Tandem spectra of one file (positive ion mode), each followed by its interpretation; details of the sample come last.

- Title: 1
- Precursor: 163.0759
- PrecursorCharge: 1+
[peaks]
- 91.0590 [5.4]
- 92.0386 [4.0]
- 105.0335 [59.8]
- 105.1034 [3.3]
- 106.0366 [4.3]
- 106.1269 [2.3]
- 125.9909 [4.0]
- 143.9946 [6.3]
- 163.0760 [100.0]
Ion C10H11O2+, likely [M+H]+ of C10H10O2; structure open. Confidence 0.95. RT 6.3 min.
Peaks: 163.0760 C10H11O2+ (precursor); 105.0335 C7H5O+ (loss of C3H6O)
Possible structures for C10H10O2 [M+H]+ (probability): Allyl benzoate, C=CCOC(=O)c1ccccc1: 0.39; Benzoylacetone, CC(=O)CC(=O)c1ccccc1: 0.16; 6-(furan-2-yl)hex-5-yn-2-one, CC(=O)CCC#Cc1ccco1: 0.10; something else: 0.35

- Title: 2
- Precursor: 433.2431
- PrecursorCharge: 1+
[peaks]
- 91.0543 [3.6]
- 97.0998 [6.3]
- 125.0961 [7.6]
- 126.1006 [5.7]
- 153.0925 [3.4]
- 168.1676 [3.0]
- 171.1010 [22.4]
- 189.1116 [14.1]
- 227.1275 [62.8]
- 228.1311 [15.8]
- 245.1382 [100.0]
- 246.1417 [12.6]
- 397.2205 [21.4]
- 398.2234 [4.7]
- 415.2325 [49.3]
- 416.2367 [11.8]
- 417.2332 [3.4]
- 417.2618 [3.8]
Ion formula probably C21H37O9+. RT 4.4 min.
Peaks: 415.2325 C21H35O8+ (loss of H2O); 397.2205 C21H33O7+ (loss of 2 H2O); 245.1382 C12H21O5+; 227.1275 C12H19O4+; 189.1116 C9H17O4+; 171.1010 C9H15O3+; 125.0961 C8H13O+

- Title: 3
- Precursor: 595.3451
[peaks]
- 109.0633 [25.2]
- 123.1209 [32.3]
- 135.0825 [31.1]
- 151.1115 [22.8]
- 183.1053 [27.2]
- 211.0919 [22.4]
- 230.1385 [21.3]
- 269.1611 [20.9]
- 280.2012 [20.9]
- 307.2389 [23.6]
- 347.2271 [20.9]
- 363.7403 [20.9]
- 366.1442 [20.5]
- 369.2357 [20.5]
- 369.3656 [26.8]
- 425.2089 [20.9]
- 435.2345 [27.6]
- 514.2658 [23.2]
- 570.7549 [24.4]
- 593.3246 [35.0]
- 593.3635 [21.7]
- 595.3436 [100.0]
No annotation. RT 5.7 min.

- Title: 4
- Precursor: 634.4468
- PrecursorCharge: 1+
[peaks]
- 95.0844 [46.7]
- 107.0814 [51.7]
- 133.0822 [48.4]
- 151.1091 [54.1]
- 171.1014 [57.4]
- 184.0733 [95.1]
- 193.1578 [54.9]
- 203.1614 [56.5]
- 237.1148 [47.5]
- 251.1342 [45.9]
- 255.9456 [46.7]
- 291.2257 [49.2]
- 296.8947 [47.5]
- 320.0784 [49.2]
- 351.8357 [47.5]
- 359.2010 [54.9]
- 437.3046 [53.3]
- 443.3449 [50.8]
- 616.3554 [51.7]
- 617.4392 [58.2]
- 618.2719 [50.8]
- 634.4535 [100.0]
Level 3: PC 25:1 | C33H64NO8P | [M+H]+. RT 6.6 min.
Peaks: 237.1148 C16H15NO+•; 193.1578 C13H21O+; 184.0733 C5H15NO4P+; 171.1014 C9H15O3+

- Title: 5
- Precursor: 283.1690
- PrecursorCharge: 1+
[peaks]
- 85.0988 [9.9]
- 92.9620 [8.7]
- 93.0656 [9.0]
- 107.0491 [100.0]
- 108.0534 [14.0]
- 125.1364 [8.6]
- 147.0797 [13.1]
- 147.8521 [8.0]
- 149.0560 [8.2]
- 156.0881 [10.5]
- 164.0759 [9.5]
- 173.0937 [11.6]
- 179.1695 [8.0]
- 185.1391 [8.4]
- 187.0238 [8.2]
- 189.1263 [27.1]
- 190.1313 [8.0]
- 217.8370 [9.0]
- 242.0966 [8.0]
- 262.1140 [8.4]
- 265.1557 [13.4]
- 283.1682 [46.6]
Composition C19H23O2+; not identified further. Possibly formed in the source. Confidence 0.92. RT 3.7 min.
Peaks: 283.1682 C19H23O2+ (precursor); 147.0797 C10H11O+; 107.0491 C7H7O+

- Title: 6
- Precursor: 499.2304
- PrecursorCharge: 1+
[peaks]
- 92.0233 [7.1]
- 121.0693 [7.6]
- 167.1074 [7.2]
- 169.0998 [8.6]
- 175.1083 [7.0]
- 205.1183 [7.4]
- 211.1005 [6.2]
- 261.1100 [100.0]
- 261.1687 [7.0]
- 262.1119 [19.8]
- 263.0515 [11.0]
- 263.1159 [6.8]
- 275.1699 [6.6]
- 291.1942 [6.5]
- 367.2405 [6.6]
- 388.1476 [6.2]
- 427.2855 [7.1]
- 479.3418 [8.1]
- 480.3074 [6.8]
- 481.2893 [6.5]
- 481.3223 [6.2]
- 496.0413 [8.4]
Composition C26H36NaO8+; not identified further. Confidence 0.95. RT 4.3 min.
Peaks: 263.0515 C11H12NaO6+; 261.1687 C13H25O5+; 261.1100 C13H18NaO4+; 175.1083 C10H16NaO+; 167.1074 C10H15O2+

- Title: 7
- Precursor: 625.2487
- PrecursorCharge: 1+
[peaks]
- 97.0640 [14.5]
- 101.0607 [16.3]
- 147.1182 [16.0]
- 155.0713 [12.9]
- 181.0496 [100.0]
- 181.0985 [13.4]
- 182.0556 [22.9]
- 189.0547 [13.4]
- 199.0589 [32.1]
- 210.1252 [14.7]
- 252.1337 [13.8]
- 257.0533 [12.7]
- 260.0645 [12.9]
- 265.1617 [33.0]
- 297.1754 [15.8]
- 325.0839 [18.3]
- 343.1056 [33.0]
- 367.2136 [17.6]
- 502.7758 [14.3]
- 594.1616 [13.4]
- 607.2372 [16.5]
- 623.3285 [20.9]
Formula C30H31F3N8O4 ([M+H]+), rings plus double bonds: 18. No structure assigned. RT 3.4 min.
Peaks: 607.2372 C30H30F3N8O3+ (loss of H2O); 260.0645 C10H9F3N3O2+; 252.1337 C12H18N3O3+; 210.1252 C7H17FN3O3+; 181.0985 C6H14FN2O3+; 181.0496 C9H9O4+; 155.0713 C5H12FO4+; 147.1182 C8H16FO+; 97.0640 C6H9O+

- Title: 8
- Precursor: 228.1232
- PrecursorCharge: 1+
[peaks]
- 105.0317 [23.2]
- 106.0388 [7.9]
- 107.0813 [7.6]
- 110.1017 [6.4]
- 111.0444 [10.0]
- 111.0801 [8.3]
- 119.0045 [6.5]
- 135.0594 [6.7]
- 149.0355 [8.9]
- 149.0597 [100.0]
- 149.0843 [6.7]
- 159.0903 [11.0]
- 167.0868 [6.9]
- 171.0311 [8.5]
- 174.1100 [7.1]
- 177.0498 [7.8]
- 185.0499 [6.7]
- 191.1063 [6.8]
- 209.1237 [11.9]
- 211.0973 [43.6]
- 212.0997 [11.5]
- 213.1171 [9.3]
Composition C11H18NO4+; not identified further. Confidence 0.97. RT 3.4 min.
Peaks: 211.0973 C11H15O4+ (loss of NH3); 149.0597 C9H9O2+ (loss of C2H9NO2); 111.0801 C7H11O+; 111.0444 C6H7O2+

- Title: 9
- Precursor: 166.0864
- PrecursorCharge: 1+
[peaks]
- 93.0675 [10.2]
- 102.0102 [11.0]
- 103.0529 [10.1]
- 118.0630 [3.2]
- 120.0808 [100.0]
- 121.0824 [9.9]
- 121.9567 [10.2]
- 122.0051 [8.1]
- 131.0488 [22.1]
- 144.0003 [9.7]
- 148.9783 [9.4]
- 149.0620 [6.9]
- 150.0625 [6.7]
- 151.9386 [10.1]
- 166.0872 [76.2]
Ion C9H12NO2+, likely [M+H]+ of C9H11NO2; structure open. Confidence 0.93. RT 0.8 min.
Peaks: 166.0872 C9H12NO2+ (precursor); 131.0488 C9H7O+ (loss of H2O + NH3); 120.0808 C8H10N+ (loss of CH2O2)
Possible structures (probability): Phenylalanine, NC(Cc1ccccc1)C(=O)O as [M+H]+: 0.17; Cinnamic acid, O=C(O)C=Cc1ccccc1 as [M+NH4]+: 0.03; something else: 0.80

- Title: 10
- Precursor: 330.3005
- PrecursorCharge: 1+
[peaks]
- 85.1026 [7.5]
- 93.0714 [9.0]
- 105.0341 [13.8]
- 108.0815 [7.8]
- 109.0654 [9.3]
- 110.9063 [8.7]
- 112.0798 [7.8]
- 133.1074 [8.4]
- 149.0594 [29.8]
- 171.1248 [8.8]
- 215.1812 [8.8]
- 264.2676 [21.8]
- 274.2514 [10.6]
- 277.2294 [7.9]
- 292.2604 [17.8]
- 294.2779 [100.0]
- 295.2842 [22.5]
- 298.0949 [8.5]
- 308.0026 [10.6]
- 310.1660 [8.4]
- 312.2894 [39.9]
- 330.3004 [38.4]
Composition C19H40NO3+; not identified further. Confidence 0.98. RT 5.3 min.
Peaks: 330.3004 C19H40NO3+ (precursor); 312.2894 C19H38NO2+ (loss of H2O); 294.2779 C19H36NO+ (loss of 2 H2O); 264.2676 C18H34N+ (loss of CH6O3); 109.0654 C7H9O+; 108.0815 C7H10N+
Possible structures for C19H39NO3 [M+H]+ (probability): Penaresidin A, CCC(C)C(O)CCCCCCCCCCC1NC(CO)C1O: 0.10; 3,4-dihydroxy-N-pentadecylbutanamide, CCCCCCCCCCCCCCCNC(=O)CC(O)CO: 0.08; Penaresidin B, CC(C)CC(O)CCCCCCCCCCC1NC(CO)C1O: 0.07; something else: 0.75

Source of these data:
Organism: Homo sapiens
MS platform: maXis
Extract: ethanol-water (1:1)
Material: skin swab
Method: C18 reverse phase, ESI positive, maXis
Clinical group: healthy
Study: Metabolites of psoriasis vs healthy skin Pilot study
